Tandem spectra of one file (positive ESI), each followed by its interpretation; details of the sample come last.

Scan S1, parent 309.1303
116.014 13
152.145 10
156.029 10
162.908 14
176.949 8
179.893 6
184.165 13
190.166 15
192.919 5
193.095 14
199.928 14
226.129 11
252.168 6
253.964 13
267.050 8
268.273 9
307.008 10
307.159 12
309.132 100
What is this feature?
Not annotated. Elutes at 11.5 min.

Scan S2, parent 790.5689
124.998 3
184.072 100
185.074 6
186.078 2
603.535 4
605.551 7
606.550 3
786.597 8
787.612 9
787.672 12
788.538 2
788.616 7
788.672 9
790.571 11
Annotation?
Lipid: PC O-38:7 (C46H80NO7P, [M+H]+). Only the total of carbons and double bonds is known. Elutes at 12.0 min.
Peak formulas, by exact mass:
184.072 C5H15NO4P+
790.571 precursor

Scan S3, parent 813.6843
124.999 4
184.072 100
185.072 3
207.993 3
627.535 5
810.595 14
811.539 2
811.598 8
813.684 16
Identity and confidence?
Fragments are those of a sphingomyelin. Mass fits SM 42:2;O2, C47H93N2O6P, as [M+H]+. Elutes at 10.3 min.
Peak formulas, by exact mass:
124.999 C2H6O4P+
184.072 C5H15NO4P+
813.684 precursor

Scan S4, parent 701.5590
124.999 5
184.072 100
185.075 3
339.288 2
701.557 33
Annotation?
Fragments are those of a sphingomyelin. Mass fits SM 34:2;O2, C39H77N2O6P, as [M+H]+. Elutes at 11.9 min.
Peak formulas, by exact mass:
124.999 C2H6O4P+
184.072 C5H15NO4P+
701.557 precursor

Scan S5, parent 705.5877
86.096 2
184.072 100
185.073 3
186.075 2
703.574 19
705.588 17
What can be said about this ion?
Level 3: SM 34:0;O2 | C39H81N2O6P | [M+H]+. Elutes at 11.2 min.
Peak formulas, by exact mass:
184.072 C5H15NO4P+
705.588 precursor

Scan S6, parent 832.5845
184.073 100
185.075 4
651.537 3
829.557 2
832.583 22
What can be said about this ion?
phosphatidylcholine; PC 40:7; C48H82NO8P; [M+H]+. Only the total of carbons and double bonds is known. Elutes at 11.7 min.
Peak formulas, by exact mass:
184.073 C5H15NO4P+
832.583 precursor

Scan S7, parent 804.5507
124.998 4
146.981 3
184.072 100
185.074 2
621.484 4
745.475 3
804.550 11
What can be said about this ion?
[M+H]+ of PC 38:7, C46H78NO8P. Confidence 0.94. Elutes at 12.2 min.
Peak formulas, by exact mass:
124.998 C2H6O4P+
184.072 C5H15NO4P+
804.550 precursor

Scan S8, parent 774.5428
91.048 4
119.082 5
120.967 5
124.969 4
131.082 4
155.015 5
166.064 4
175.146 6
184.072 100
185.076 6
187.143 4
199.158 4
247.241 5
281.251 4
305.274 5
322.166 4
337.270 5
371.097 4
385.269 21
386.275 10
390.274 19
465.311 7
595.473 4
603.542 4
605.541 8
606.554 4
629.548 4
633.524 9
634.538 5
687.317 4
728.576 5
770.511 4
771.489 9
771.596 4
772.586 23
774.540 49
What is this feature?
Ion formula probably C45H77NO7P+. Likely class: Glycerophospholipids. Confidence 0.74. Elutes at 11.2 min.
Peak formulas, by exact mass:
120.967 C2H2O4P+
166.064 C12H8N+
175.146 C13H19+
184.072 C5H15NO4P+
247.241 C18H31+
337.270 C21H37O3+
385.269 C18H42O6P+
390.274 C20H41NO4P+
465.311 C27H46O4P+
629.548 C41H73O4+
774.540 precursor

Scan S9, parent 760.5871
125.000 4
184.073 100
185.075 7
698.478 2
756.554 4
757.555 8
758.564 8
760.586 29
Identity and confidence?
Ion C42H83NO8P+, likely [M+H]+ of C42H82NO8P; structure open. Likely class: Glycerophospholipids. Confidence 0.95. Elutes at 12.1 min.
Peak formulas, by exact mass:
125.000 C2H6O4P+
184.073 C5H15NO4P+
760.586 precursor

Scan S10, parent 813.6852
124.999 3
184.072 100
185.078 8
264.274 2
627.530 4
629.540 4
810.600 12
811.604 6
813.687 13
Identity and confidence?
Lipid: SM 42:2;O2 (C47H93N2O6P, [M+H]+). Sum composition; the individual chains are not resolved. Elutes at 10.7 min.
Peak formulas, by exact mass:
184.072 C5H15NO4P+
813.687 precursor

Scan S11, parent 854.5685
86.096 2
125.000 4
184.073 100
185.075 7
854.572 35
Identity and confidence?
Fragments are those of a phosphatidylcholine. Mass fits PC 42:10, C50H80NO8P, as [M+H]+. Elutes at 12.5 min.
Peak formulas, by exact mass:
184.073 C5H15NO4P+
854.572 precursor

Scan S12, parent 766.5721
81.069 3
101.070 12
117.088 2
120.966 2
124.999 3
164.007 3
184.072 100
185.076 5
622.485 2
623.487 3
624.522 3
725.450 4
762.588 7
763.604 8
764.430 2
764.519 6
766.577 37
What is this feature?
ether phosphatidylcholine; PC O-36:5; C44H80NO7P; [M+H]+. Sum composition; the individual chains are not resolved. Elutes at 12.6 min.
Peak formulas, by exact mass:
184.072 C5H15NO4P+
766.577 precursor

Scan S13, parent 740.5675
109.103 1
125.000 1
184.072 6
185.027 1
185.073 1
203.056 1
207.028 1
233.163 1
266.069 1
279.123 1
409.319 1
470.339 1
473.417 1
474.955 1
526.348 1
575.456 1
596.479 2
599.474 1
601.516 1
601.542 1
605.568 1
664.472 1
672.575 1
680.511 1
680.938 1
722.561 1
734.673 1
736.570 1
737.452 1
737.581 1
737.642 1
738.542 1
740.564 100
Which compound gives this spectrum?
No confident match or formula. Elutes at 12.4 min.

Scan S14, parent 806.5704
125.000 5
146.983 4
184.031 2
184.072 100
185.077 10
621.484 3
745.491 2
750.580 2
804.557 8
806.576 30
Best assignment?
Ion C46H81NO8P+, likely [M+H]+ of C46H80NO8P; structure open. Likely class: Glycerophospholipids. Confidence 0.92. Elutes at 11.8 min.
Peak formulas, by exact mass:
125.000 C2H6O4P+
146.983 C4H4O4P+
184.072 C5H15NO4P+

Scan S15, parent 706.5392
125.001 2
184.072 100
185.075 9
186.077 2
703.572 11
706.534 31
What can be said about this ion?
phosphatidylcholine; PC 30:0; C38H76NO8P; [M+H]+. Only the total of carbons and double bonds is known. Elutes at 11.8 min.
Peak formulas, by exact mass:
184.072 C5H15NO4P+
706.534 precursor

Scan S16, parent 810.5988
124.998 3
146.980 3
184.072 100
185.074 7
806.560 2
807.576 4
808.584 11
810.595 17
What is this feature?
Ion C46H85NO8P+, likely [M+H]+ of C46H84NO8P; structure open. Likely class: Glycerophospholipids. Confidence 0.98. Elutes at 12.0 min.
Peak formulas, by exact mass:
184.072 C5H15NO4P+
810.595 precursor

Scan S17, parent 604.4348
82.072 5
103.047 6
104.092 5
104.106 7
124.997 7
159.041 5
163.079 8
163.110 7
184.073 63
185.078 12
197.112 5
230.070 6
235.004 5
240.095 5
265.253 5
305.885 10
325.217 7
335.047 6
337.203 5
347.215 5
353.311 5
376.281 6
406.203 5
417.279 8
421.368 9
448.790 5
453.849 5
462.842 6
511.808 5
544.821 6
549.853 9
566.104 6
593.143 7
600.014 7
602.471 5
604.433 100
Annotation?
LPC 24:2, C32H62NO7P, [M+H]+; lysophosphatidylcholine by its class-specific fragments. The chain is known only by its carbons and double bonds. Elutes at 10.4 min.
Peak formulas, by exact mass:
104.106 C5H14NO+
159.041 C3H12O5P+
163.110 C11H15O+
184.073 C5H15NO4P+
230.070 C10H15O4P+•
421.368 C30H47N+•
604.433 precursor

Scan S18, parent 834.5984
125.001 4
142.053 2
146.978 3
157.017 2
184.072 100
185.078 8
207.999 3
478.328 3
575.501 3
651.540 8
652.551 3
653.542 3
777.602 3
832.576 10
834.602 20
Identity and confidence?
[M+H]+ of PC 40:6, C48H84NO8P. Confidence 0.92. Elutes at 10.9 min.
Peak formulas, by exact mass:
184.072 C5H15NO4P+
834.602 precursor

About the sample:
Organism: Mus musculus
Mass spectrometer: maXis
Health: autism spectrum disorder model
Study: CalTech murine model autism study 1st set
